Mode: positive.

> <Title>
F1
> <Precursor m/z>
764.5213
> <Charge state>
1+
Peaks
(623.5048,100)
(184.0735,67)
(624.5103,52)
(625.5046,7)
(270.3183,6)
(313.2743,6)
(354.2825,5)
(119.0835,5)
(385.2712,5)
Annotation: Ion formula C43H75NO8P+; adduct and structure open. Likely class: Glycerophospholipids. (p = 0.99). Retention 471 s.
Peak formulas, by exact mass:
- 624.5103: C37H71NO4P+ loss of C6H4O4
- 623.5048: C41H67O4+ loss of C2H8NO4P
- 385.2712: C18H42O6P+
- 313.2743: C19H37O3+
- 184.0735: C5H15NO4P+

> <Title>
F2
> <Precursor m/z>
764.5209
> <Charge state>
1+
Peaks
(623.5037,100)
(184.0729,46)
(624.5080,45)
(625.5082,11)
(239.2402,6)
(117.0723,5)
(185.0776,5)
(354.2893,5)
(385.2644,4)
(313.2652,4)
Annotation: Ion formula C43H75NO8P+; adduct and structure open. Likely class: Glycerophospholipids. (p = 0.99). Retention 476 s.
Peak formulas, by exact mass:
- 623.5037: C41H67O4+ loss of C2H8NO4P
- 184.0729: C5H15NO4P+

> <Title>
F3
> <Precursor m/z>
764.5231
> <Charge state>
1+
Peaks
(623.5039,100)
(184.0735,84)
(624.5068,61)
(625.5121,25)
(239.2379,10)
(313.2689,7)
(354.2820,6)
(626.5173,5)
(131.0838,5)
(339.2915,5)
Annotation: Ion formula C43H75NO8P+; adduct and structure open. Likely class: Glycerophospholipids. (p = 0.99). Retention 499 s.
Peak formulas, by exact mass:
- 623.5039: C41H67O4+ loss of C2H8NO4P
- 184.0735: C5H15NO4P+

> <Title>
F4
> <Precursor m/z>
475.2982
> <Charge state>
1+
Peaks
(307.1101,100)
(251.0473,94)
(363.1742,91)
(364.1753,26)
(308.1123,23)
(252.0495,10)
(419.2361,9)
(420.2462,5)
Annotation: Ion C28H44O4P+, likely [M+H]+ of C28H43O4P; structure open. Likely class: Organic phosphoric acids and derivatives. (p = 0.90). Retention 501 s.
Peak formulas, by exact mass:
- 307.1101: C16H20O4P+ loss of C12H24
- 251.0473: C12H12O4P+
Candidates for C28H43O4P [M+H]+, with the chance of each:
- bis(2,4-ditert-butylphenyl) hydrogen phosphate, CC(C)(C)c1ccc(OP(=O)(O)Oc2ccc(C(C)(C)C)cc2C(C)(C)C)c(C(C)(C)C)c1, p=0.30
- bis(2,6-ditert-butylphenyl) hydrogen phosphate, CC(C)(C)c1cccc(C(C)(C)C)c1OP(=O)(O)Oc1c(C(C)(C)C)cccc1C(C)(C)C, p=0.07
- CC(C)(C)CC(C)(C)c1ccc(OP(=O)(O)Oc2ccc(C(C)(C)CC(C)(C)C)cc2)cc1, p=0.04
- bis(3,5-ditert-butylphenyl) hydrogen phosphate, CC(C)(C)c1cc(OP(=O)(O)Oc2cc(C(C)(C)C)cc(C(C)(C)C)c2)cc(C(C)(C)C)c1, p=0.03
- something else, p=0.56

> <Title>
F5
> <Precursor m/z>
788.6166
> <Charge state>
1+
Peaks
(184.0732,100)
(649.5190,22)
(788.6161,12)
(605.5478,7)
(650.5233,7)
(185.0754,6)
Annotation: [M+H]+ of PC 36:1, C44H86NO8P (rule-based lipid annotation). Only the total of carbons and double bonds is known. Retention 505 s.
Peak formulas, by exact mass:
- 788.6161: precursor
- 184.0732: C5H15NO4P+

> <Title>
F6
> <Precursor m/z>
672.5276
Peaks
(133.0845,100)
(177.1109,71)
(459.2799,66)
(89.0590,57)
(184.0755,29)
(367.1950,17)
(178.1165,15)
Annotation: Unknown. Retention 507 s.

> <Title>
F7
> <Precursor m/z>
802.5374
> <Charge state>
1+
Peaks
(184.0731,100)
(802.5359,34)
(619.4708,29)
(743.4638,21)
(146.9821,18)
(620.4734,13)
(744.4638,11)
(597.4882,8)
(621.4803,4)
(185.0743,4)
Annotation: Ion formula C44H78NNaO8P+; adduct and structure open. Likely class: Glycerophospholipids. (p = 0.94). Retention 527 s.
Peak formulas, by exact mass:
- 802.5359: precursor
- 743.4638: C41H69NaO8P+ loss of C3H9N
- 597.4882: C39H65O4+
- 146.9821: C2H5NaO4P+

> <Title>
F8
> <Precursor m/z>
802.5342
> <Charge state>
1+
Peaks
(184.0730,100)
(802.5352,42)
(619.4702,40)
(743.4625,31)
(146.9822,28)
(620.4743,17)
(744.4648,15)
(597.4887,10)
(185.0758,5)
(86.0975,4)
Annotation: Ion formula C44H78NNaO8P+; adduct and structure open. Likely class: Glycerophospholipids. (p = 0.94). Retention 528 s.
Peak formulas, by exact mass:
- 802.5352: precursor
- 743.4625: C41H69NaO8P+ loss of C3H9N
- 597.4887: C39H65O4+
- 146.9822: C2H5NaO4P+

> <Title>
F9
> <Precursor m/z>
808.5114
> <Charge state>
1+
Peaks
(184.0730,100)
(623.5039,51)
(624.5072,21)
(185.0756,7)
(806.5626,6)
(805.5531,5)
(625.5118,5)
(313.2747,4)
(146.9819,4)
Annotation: Ion C44H75NO10P+, likely [M+H]+ of C44H74NO10P; structure open. (p = 0.97). Retention 533 s.
Peak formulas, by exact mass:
- 623.5039: C41H67O4+ loss of C3H8NO6P
- 313.2747: C19H37O3+
- 184.0730: C5H15NO4P+

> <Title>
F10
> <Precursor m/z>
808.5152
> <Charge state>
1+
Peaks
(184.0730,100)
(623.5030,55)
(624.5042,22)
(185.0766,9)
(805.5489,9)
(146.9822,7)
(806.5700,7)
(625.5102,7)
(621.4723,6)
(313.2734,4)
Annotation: Ion C44H75NO10P+, likely [M+H]+ of C44H74NO10P; structure open. Likely class: Glycerophospholipids. (p = 0.96). Retention 534 s.
Peak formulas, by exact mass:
- 621.4723: C37H65O7+ loss of C7H10NO3P
- 313.2734: C19H37O3+
- 184.0730: C5H15NO4P+

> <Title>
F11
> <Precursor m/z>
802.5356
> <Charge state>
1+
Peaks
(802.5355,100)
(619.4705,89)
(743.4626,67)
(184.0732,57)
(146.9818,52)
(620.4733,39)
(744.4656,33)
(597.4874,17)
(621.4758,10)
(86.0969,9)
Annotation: [M+Na]+ of PC 36:5, C44H78NO8P. (p = 0.96). Retention 536 s.
Peak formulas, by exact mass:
- 802.5355: precursor
- 743.4626: C41H69NaO8P+ loss of C3H9N
- 597.4874: C39H65O4+
- 146.9818: C2H5NaO4P+
- 86.0969: C5H12N+

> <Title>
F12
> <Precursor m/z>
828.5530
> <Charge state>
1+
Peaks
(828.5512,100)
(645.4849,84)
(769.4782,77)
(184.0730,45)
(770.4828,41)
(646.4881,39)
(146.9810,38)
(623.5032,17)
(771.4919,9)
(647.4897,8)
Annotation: Ion formula C46H80NNaO8P+; adduct and structure open. (p = 0.98). Retention 559 s.
Peak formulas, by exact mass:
- 828.5512: precursor
- 771.4919: C43H73NaO8P+ loss of C3H7N
- 769.4782: C43H71NaO8P+ loss of C3H9N
- 623.5032: C41H67O4+
- 146.9810: C2H5NaO4P+

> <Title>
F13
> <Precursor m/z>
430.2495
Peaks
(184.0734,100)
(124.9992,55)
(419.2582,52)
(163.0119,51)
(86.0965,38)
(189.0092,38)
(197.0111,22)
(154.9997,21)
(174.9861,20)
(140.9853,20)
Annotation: No confident match or formula. Retention 565 s.

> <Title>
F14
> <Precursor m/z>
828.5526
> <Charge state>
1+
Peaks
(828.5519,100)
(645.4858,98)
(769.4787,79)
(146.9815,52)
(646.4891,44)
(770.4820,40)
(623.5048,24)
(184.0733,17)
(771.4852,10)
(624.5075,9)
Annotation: Ion formula C46H80NNaO8P+; adduct and structure open. Likely class: Glycerophospholipids. (p = 0.98). Retention 572 s.
Peak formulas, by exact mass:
- 828.5519: precursor
- 769.4787: C43H71NaO8P+ loss of C3H9N
- 623.5048: C41H67O4+
- 146.9815: C2H5NaO4P+

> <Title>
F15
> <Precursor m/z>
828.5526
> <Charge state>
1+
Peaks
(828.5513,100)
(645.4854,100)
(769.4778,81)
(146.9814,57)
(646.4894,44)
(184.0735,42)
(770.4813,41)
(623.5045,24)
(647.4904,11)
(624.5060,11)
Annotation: Ion formula C46H80NNaO8P+; adduct and structure open. Likely class: Glycerophospholipids. (p = 0.98). Retention 573 s.
Peak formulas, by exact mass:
- 828.5513: precursor
- 769.4778: C43H71NaO8P+ loss of C3H9N
- 623.5045: C41H67O4+
- 146.9814: C2H5NaO4P+

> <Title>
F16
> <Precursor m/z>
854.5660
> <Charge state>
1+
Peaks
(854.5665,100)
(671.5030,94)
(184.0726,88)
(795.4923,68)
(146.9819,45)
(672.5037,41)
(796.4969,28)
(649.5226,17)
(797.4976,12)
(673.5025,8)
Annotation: Ion formula C48H82NNaO8P+; adduct and structure open. Likely class: Glycerophospholipids. (p = 0.97). Retention 579 s.
Peak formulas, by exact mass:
- 854.5665: precursor
- 795.4923: C45H73NaO8P+ loss of C3H9N
- 649.5226: C46H67NO+•
- 146.9819: C2H5NaO4P+

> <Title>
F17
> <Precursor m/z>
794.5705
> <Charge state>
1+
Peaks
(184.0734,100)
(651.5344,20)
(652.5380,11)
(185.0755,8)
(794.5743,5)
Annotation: Ion formula C45H81NO8P+; adduct and structure open. Likely class: Glycerophospholipids. (p = 0.99). Retention 584 s.
Peak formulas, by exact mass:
- 794.5743: precursor
- 184.0734: C5H15NO4P+

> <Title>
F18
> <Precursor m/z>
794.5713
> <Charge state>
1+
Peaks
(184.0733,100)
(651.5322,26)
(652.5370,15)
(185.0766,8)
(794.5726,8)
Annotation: Ion formula C45H81NO8P+; adduct and structure open. Likely class: Glycerophospholipids. (p = 0.99). Retention 591 s.
Peak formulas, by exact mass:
- 794.5726: precursor
- 651.5322: C36H76O7P+ loss of C9H5NO
- 184.0733: C5H15NO4P+

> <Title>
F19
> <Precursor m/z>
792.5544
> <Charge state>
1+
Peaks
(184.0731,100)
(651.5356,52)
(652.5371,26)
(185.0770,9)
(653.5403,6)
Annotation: Ion formula C45H79NO8P+; adduct and structure open. Likely class: Glycerophospholipids. (p = 0.97). Retention 595 s.
Peak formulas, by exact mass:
- 651.5356: C43H71O4+ loss of C2H8NO4P
- 184.0731: C5H15NO4P+

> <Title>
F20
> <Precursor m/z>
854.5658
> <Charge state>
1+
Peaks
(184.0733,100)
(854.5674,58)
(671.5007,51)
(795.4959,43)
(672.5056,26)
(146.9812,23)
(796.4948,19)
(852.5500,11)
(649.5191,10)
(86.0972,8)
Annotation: Ion formula C48H82NNaO8P+; adduct and structure open. (p = 0.97). Retention 597 s.
Peak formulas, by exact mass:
- 854.5674: precursor
- 795.4959: C45H73NaO8P+ loss of C3H9N
- 649.5191: C43H69O4+
- 146.9812: C2H5NaO4P+
- 86.0972: C5H12N+

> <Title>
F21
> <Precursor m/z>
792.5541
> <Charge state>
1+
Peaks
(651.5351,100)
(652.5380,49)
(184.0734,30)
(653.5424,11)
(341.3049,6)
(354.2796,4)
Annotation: Ion formula C45H79NO8P+; adduct and structure open. (p = 1.00). Retention 600 s.
Peak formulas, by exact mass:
- 651.5351: C43H71O4+ loss of C2H8NO4P
- 354.2796: C24H36NO+
- 341.3049: C21H41O3+
- 184.0734: C5H15NO4P+

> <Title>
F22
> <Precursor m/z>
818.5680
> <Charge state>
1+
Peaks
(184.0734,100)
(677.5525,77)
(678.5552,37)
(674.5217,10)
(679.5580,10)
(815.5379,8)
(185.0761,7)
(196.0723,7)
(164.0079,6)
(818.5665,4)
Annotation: Ion formula C47H81NO8P+; adduct and structure open. Likely class: Glycerophospholipids. (p = 0.98). Retention 601 s.
Peak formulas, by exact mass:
- 818.5665: precursor
- 677.5525: C45H73O4+ loss of C2H8NO4P
- 196.0723: C6H15NO4P+
- 184.0734: C5H15NO4P+

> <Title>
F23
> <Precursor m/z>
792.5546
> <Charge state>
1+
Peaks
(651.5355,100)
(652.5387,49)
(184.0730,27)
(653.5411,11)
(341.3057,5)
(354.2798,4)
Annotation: Ion formula C45H79NO8P+; adduct and structure open. Likely class: Glycerophospholipids. (p = 1.00). Retention 601 s.
Peak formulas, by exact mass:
- 651.5355: C43H71O4+ loss of C2H8NO4P
- 354.2798: C24H36NO+
- 341.3057: C21H41O3+
- 184.0730: C5H15NO4P+

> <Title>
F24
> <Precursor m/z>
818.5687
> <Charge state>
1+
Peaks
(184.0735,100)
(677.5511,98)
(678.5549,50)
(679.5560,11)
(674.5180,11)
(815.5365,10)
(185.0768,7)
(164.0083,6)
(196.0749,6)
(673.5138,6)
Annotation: Ion formula C47H81NO8P+; adduct and structure open. Likely class: Glycerophospholipids. (p = 0.98). Retention 601 s.
Peak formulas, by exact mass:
- 677.5511: C45H73O4+ loss of C2H8NO4P
- 196.0749: C13H10NO+
- 184.0735: C5H15NO4P+

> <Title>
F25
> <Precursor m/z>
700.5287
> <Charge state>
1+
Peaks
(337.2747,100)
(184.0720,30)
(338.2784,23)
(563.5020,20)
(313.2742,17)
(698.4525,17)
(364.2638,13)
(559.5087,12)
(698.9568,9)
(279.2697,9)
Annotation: Ion formula C39H75NO7P+; adduct and structure open. Likely class: Glycerophospholipids. (p = 1.00). Retention 602 s.
Peak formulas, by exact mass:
- 563.5020: C36H67O4+ loss of C3H8NO3P
- 559.5087: C37H67O3+ loss of C2H8NO4P
- 364.2638: C25H34NO+
- 337.2747: C21H37O3+
- 313.2742: C19H37O3+
- 184.0720: C9H12O4+•

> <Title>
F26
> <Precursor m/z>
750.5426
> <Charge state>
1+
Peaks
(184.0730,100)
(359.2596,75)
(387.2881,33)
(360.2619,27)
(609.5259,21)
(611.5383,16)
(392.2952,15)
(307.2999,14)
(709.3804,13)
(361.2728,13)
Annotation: Ion formula C43H77NO7P+; adduct and structure open. Likely class: Glycerophospholipids. (p = 1.00). Retention 605 s.
Peak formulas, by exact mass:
- 611.5383: C41H71O3+ loss of C2H6NO4P
- 609.5259: C41H69O3+ loss of C2H8NO4P
- 392.2952: C27H38NO+
- 387.2881: C25H39O3+
- 361.2728: C23H37O3+
- 359.2596: C26H33N+•
- 307.2999: C21H39O+
- 184.0730: C5H15NO4P+

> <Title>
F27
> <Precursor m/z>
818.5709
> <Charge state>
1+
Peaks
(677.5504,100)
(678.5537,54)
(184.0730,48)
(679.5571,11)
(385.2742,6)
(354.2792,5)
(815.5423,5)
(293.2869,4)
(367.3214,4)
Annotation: Ion formula C47H81NO8P+; adduct and structure open. (p = 0.98). Retention 606 s.
Peak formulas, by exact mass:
- 677.5504: C45H73O4+ loss of C2H8NO4P
- 385.2742: C25H37O3+
- 367.3214: C23H43O3+
- 354.2792: C24H36NO+
- 184.0730: C5H15NO4P+

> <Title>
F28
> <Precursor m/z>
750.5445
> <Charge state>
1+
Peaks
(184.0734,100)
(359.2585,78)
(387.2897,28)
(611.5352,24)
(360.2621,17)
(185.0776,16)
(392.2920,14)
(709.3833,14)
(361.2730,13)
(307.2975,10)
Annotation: Ion formula C43H77NO7P+; adduct and structure open. Likely class: Glycerophospholipids. (p = 1.00). Retention 607 s.
Peak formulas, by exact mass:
- 392.2920: C20H43NO4P+
- 387.2897: C25H39O3+
- 361.2730: C23H37O3+
- 359.2585: C23H35O3+
- 184.0734: C5H15NO4P+

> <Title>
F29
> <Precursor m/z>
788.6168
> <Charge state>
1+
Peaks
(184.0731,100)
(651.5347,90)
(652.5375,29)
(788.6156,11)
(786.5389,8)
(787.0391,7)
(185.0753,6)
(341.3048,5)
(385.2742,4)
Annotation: Fragments are those of a phosphatidylcholine. Mass fits PC 36:1, C44H86NO8P, as [M+H]+. Sum composition; the individual chains are not resolved. Retention 608 s.
Peak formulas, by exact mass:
- 788.6156: precursor
- 651.5347: C43H71O4+ loss of CH16NO4P
- 385.2742: C25H37O3+
- 341.3048: C21H41O3+
- 184.0731: C5H15NO4P+

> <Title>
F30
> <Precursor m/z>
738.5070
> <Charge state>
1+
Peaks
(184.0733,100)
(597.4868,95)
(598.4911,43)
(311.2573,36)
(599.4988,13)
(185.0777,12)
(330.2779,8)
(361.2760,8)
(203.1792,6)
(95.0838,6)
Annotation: Ion formula C41H73NO8P+; adduct and structure open. Likely class: Glycerophospholipids. (p = 1.00). Retention 621 s.
Peak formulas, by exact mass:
- 597.4868: C39H65O4+ loss of C2H8NO4P
- 311.2573: C19H35O3+
- 203.1792: C15H23+
- 184.0733: C5H15NO4P+

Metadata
Source given for the study: food metagenome
Instrument: maXis
This injection: method: C18 RP-UHPLC, maXis Impact QTOF, positive mode; material: chicken thigh; extract: ethanol; treatment: raw
Title: Qiime2 Metabolomics Plugin - Tutorial - Categorical Data
